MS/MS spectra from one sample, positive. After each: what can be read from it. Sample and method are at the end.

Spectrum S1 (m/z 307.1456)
111.0545[29%] C5H7N2O+
119.0489[3%]
144.0811[4%] C10H10N+
174.0917[3%]
186.0788[7%]
197.0708[5%] C12H9N2O+
199.0850[3%]
201.1030[36%] C12H13N2O+
229.0975[100%] C13H13N2O2+
307.1445[58%] precursor
The ion is C19H19N2O2+. Class: Diazines. May be an in-source fragment. Estimated probability 1.00. Elutes at 447 s.

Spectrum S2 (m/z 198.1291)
69.0691[25%] C5H9+
130.0647[80%] C9H8N+
154.0646[64%] C11H8N+
155.0734[34%] C11H9N+•
156.0806[40%] C11H10N+
168.0803[56%] C12H10N+
169.0888[30%] C12H11N+•
182.0976[34%]
183.1044[71%] C13H13N+•
198.1273[100%] precursor
The ion is C14H16N+. Estimated probability 0.99. Elutes at 431 s.

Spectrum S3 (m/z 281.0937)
131.0491[4%] C9H7O+
136.0758[5%]
169.0766[10%] C11H9N2+
170.0836[4%]
197.0703[7%] C12H9N2O+
234.0523[3%]
239.0814[11%] C14H11N2O2+
263.0819[90%] C16H11N2O2+
281.0926[100%] precursor
Likely formula C16H12N2O3 ([M+H]+, ion C16H13N2O3+). Estimated probability 0.95. Elutes at 432 s.

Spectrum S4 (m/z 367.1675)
146.0598[6%] C9H8NO+
182.0814[66%] C9H12NO3+
196.0972[12%] C10H14NO3+
197.1003[11%]
226.1226[23%] C15H16NO+
266.1182[5%] C17H16NO2+
335.1385[16%] C20H19N2O3+
349.1543[11%] C21H21N2O3+
350.1390[5%] C21H20NO4+
367.1660[100%] precursor
Likely formula C21H22N2O4 ([M+H]+, ion C21H23N2O4+). Estimated probability 0.93. Elutes at 439 s.
Chance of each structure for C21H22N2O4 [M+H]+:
- Speradine a, CC(=O)C1=C(O)C2C3C4C(=O)N(C)c5cccc(c54)CC3C(C)(C)N2C1=O: 15%
- something else: 85%

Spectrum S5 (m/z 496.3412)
60.0797[3%]
86.0961[7%] C5H12N+
104.1069[97%] C5H14NO+
184.0729[100%] C5H15NO4P+
313.2736[4%]
478.3289[16%] C24H49NO6P+
496.3391[69%] precursor
LPC 16:0, C24H50NO7P, [M+H]+; lysophosphatidylcholine by its class-specific fragments. Elutes at 433 s.

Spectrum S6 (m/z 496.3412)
43.0532[4%]
57.0692[8%] C4H9+
60.0804[16%] C3H10N+
71.0728[6%]
71.0844[3%]
86.0964[53%] C5H12N+
104.1069[100%] C5H14NO+
125.0000[32%] C2H6O4P+
166.0614[8%] C5H13NO3P+
184.0728[97%] C5H15NO4P+
Lipid: LPC 16:0 (C24H50NO7P, [M+H]+). Elutes at 433 s.

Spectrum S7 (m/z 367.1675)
160.0756[8%] C10H10NO+
182.0801[10%] C9H12NO3+
226.1225[16%] C15H16NO+
266.1183[8%] C17H16NO2+
307.1451[4%] C19H19N2O2+
325.1538[5%] C19H21N2O3+
335.1377[5%] C20H19N2O3+
349.1551[13%] C21H21N2O3+
350.1386[4%] C21H20NO4+
367.1660[100%] precursor
Likely formula C21H22N2O4 ([M+H]+, ion C21H23N2O4+). Class: Isoindoles and derivatives. Estimated probability 0.91. Elutes at 446 s.
Chance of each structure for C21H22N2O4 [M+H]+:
- Speradine a, CC(=O)C1=C(O)C2C3C4C(=O)N(C)c5cccc(c54)CC3C(C)(C)N2C1=O: 38%
- something else: 62%

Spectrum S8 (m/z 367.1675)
146.0596[6%] C9H8NO+
182.0816[33%] C9H12NO3+
196.0964[12%] C10H14NO3+
226.1217[27%] C15H16NO+
227.1264[6%]
325.1533[9%] C19H21N2O3+
335.1398[6%] C20H19N2O3+
349.1538[16%] C21H21N2O3+
350.1383[6%] C21H20NO4+
367.1645[100%] precursor
Likely formula C21H22N2O4 ([M+H]+, ion C21H23N2O4+). Estimated probability 0.91. Elutes at 442 s.
Chance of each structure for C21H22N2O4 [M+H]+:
- Speradine a, CC(=O)C1=C(O)C2C3C4C(=O)N(C)c5cccc(c54)CC3C(C)(C)N2C1=O: 15%
- something else: 85%

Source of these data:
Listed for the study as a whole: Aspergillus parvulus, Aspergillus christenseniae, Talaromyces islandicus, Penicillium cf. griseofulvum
Mass spectrometer: 6545 Q-TOF LC/MS
Title: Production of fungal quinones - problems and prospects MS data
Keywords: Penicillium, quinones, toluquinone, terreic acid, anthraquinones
